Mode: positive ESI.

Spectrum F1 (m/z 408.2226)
55.0547 6 C4H7+
59.0496 10 C3H7O+
67.0547 3
69.0339 100 C4H5O+
70.0372 3
79.0545 3
81.0701 4
83.0493 43 C5H7O+
87.0441 24 C4H7O2+
93.0698 5 C7H9+
95.0493 4
95.0856 4 C7H11+
101.0598 42 C5H9O2+
105.0546 3
105.0698 5 C8H9+
107.0855 5 C8H11+
109.0648 3
109.1011 5 C8H13+
115.0755 6 C6H11O2+
119.0704 21 C5H11O3+
119.0856 4
121.0649 3
121.1012 3
145.1012 4 C11H13+
149.0964 3
155.0703 21 C8H11O3+
157.1015 3
161.0958 3
169.0863 16 C9H13O3+
171.1171 3
173.0814 12 C8H13O4+
187.0967 12 C9H15O4+
199.1121 3
205.1072 14 C9H17O5+
273.1333 4 C13H21O6+
291.1437 4 C13H23O7+
Assignment: Likely formula C18H30O9 ([M+NH4]+, ion C18H34NO9+). Class: Carboxylic acids and derivatives. Confidence 0.96. Retention 3.3 min.

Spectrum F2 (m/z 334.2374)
67.0546 40 C5H7+
79.0545 47 C6H7+
81.0701 80 C6H9+
83.0494 42 C5H7O+
83.0856 29 C6H11+
91.0542 46 C7H7+
93.0700 57 C7H9+
95.0856 72 C7H11+
105.0699 44 C8H9+
107.0492 84 C7H7O+
107.0856 80 C8H11+
109.0649 100 C7H9O+
109.1012 44 C8H13+
119.0855 48 C9H11+
121.1013 58 C9H13+
123.0804 59 C8H11O+
125.0963 50 C8H13O+
131.0856 40 C10H11+
133.0648 30 C9H9O+
133.1015 33 C10H13+
135.0803 40 C9H11O+
143.0856 29 C11H11+
145.1014 37 C11H13+
147.0808 28 C10H11O+
149.0598 92 C9H9O2+
149.0963 59 C10H13O+
165.0912 33 C10H13O2+
167.1070 55 C10H15O2+
169.1014 29 C13H13+
171.1174 31 C13H15+
173.0963 30 C12H13O+
180.1022 69 C10H14NO2+
181.1055 29
213.1275 55
233.1171 31 C14H17O3+
247.1687 37 C16H23O2+ loss of C4H9NO
Assignment: Composition C20H32NO3+; not identified further. Confidence 1.00. Retention 3.4 min.

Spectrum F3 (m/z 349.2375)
67.0546 41 C5H7+
79.0545 51 C6H7+
81.0701 74 C6H9+
91.0543 41 C7H7+
93.0700 56 C7H9+
95.0856 56 C7H11+
105.0699 44 C8H9+
107.0856 36 C8H11+
109.0650 56 C7H9O+
117.0700 46 C9H9+
119.0857 67 C9H11+
121.1013 38 C9H13+
129.0700 49 C10H9+
131.0856 58 C10H11+
133.1013 47 C10H13+
137.0599 36 C8H9O2+
143.0858 42 C11H11+
145.1013 50 C11H13+
157.1014 56 C12H13+
159.1171 45 C12H15+
161.1327 38 C12H17+
169.1011 50 C13H13+
171.1169 63 C13H15+
173.1322 32 C13H17+
183.1174 40 C14H15+
185.1328 56 C14H17+
197.1328 56
237.1639 38 C18H21+
239.1791 33 C18H23+
255.1744 34 C18H23O+ loss of C3H10O3
263.1802 35 C20H23+ loss of CH10O4
277.2165 31 C18H29O2+ loss of C3H4O2
281.1898 84 C20H25O+ loss of CH8O3
299.2000 52 C20H27O2+ loss of CH6O2
313.2155 100 C21H29O2+ loss of 2 H2O
331.2267 75 C21H31O3+ loss of H2O
Assignment: Composition C21H33O4+; not identified further. Confidence 1.00. Retention 3.3 min.

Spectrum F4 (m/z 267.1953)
55.0548 25 C4H7+
57.0704 10 C4H9+
67.0546 31 C5H7+
69.0702 14 C5H9+
71.0495 24 C4H7O+
79.0545 27 C6H7+
81.0337 9 C5H5O+
81.0701 56 C6H9+
83.0493 9 C5H7O+
83.0857 27 C6H11+
85.0650 12
91.0543 14 C7H7+
93.0700 31 C7H9+
95.0856 49 C7H11+
97.1013 50 C7H13+
105.0699 12 C8H9+
107.0856 36 C8H11+
109.1013 20 C8H13+
111.0805 11 C7H11O+
119.0856 20 C9H11+
121.1013 28 C9H13+
123.0805 53 C8H11O+
125.0962 52 C8H13O+
133.1012 26 C10H13+
135.1169 14 C10H15+
137.0962 20 C9H13O+
145.1012 11 C11H13+
147.1169 14 C11H15+
163.1118 10 C11H15O+
171.1172 9 C13H15+ loss of C3H12O3
189.1125 27
213.1641 11 C16H21+ loss of 3 H2O
231.1745 12 C16H23O+ loss of 2 H2O
249.1850 100 C16H25O2+ loss of H2O
250.1884 10
267.1953 25 precursor
Assignment: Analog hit: FA 18:2;O3 | [M+H-2H2O]+ | delta -26.0157 | -C2H2. Ion formula C16H27O3+. Treat the relationship as a lead only. Retention 3.4 min.

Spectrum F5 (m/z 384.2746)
67.0546 40 C5H7+
69.0702 35 C5H9+
79.0545 47 C6H7+
81.0701 63 C6H9+
91.0542 38 C7H7+
93.0700 54 C7H9+
95.0855 57 C7H11+
105.0699 50 C8H9+
107.0856 36 C8H11+
109.0650 45 C7H9O+
109.1013 47 C8H13+
117.0700 41 C9H9+
119.0856 49 C9H11+
121.1013 50 C9H13+
129.0699 53 C10H9+
131.0857 69 C10H11+
133.1015 48 C10H13+
137.0600 35 C8H9O2+
143.0855 45 C11H11+
145.1014 53 C11H13+
157.1014 61 C12H13+
159.1170 46 C12H15+
161.1327 37 C12H17+
169.1012 53 C13H13+
171.1169 63 C13H15+
173.1326 32 C13H17+
183.1169 41 C14H15+
185.1325 63 C14H17+
197.1326 57 C15H17+
237.1646 43 C18H21+
263.1795 47
277.2155 35 C18H29O2+
281.1897 99 C20H25O+
299.2003 48 C20H27O2+ loss of CH11NO3
313.2157 100 C21H29O2+ loss of H9NO3
331.2268 54 C21H31O3+ loss of 2 H2O + NH3
Assignment: Likely formula C21H34O5 ([M+NH4]+, ion C21H38NO5+). Confidence 0.95. Retention 3.3 min.

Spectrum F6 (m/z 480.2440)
59.0496 3
69.0339 100 C4H5O+
87.0441 14 C4H7O2+
101.0597 7 C5H9O2+
119.0705 7 C5H11O3+
155.0705 30 C8H11O3+
173.0811 8 C8H13O4+
187.0971 2
205.1071 6 C9H17O5+
241.1070 3
259.1174 7 C12H19O6+
291.1435 6 C13H23O7+
Assignment: Likely formula C21H34O11 ([M+NH4]+, ion C21H38NO11+). Class: Carboxylic acids and derivatives. Confidence 0.99. Retention 3.4 min.
Candidates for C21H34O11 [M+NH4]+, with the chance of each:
COC(=O)CC(C)OC(=O)CC(C)OC(=O)CC(C)OC(=O)CC(C)OC(=O)CC(C)O (in silico) (20%)
none of these (80%)

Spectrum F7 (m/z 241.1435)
55.0547 3
57.0704 2
67.0546 5 C5H7+
69.0701 4
79.0545 8 C6H7+
81.0700 11 C6H9+
83.0857 5 C6H11+
91.0543 2
93.0699 14 C7H9+
95.0492 3
95.0856 22 C7H11+
97.0284 2
97.0648 3
99.0437 3
105.0699 3
107.0492 4 C7H7O+
107.0856 13 C8H11+
109.1012 3
117.0700 3
119.0856 6 C9H11+
121.0650 2
121.1012 10 C9H13+
125.0599 3
135.1169 41 C10H15+
136.1201 2
139.0754 2
145.1012 19 C11H13+ loss of C2H8O4
163.1119 69 C11H15O+ loss of C2H6O3
164.1151 4
177.1637 3
181.1224 14 C11H17O2+ loss of C2H4O2
209.1173 5 C12H17O3+ loss of CH4O
223.1688 3
227.1280 100 C12H19O4+ loss of CH2
228.1314 8
Assignment: Likely formula C13H20O4 ([M+H]+, ion C13H21O4+). Confidence 0.99. Retention 3.4 min.

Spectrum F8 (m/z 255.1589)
57.0704 9 C4H9+
83.0857 2
95.0856 6 C7H11+
107.0856 3
109.1013 18 C8H13+
111.0805 3
123.1169 2
125.0962 5 C8H13O+
135.0804 4
137.0962 7 C9H13O+
139.0755 13 C8H11O2+
149.1327 11 C11H17+
151.1121 2
151.1483 12 C11H19+
153.0910 2
167.1432 9 C11H19O+ loss of C3H4O3
175.1484 2
191.1433 4 C13H19O+ loss of CH2O2 + H2O
193.1589 4
195.1382 100 C12H19O2+ loss of C2H4O2
196.1414 6
237.1477 2
255.1586 9 precursor
Assignment: Likely formula C14H22O4 ([M+H]+, ion C14H23O4+). Confidence 0.91. Retention 3.4 min.

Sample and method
Source given for the study: environmental samples
MS platform: Q Exactive
Preparation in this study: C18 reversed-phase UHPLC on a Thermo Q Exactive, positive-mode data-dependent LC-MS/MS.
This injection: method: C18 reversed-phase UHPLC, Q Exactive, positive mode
Project: EMP 500 Metabolomics
Keywords: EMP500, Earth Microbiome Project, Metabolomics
